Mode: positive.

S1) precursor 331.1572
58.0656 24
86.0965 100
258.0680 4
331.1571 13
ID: Likely formula C19H23ClN2O ([M+H]+, ion C19H24ClN2O+). Observed at 241 s.
Fragment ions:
  58.0656 C3H8N+
  86.0965 C5H12N+
  331.1571 C19H24ClN2O+ (precursor)
Ranked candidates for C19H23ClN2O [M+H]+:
  8-Hydroxyclomipramine, CN(C)CCCN1c2ccc(O)cc2CCc2ccc(Cl)cc21, p=0.25
  CN(C)CCCN1c2ccccc2CCc2cc(O)c(Cl)cc21, p=0.11
  CN(C)CCCN1c2ccccc2CCc2c1ccc(O)c2Cl (in silico), p=0.04
  CN(C)CCCN1c2ccccc2CCc2ccc(Cl)c(O)c21 (in silico), p=0.03
  CN(C)CCCN1c2cc(Cl)ccc2CCc2cccc(O)c21 (in silico), p=0.03
  not listed, p=0.54

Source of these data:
Source given for the study: environmental samples
Instrument: Q Exactive
Method: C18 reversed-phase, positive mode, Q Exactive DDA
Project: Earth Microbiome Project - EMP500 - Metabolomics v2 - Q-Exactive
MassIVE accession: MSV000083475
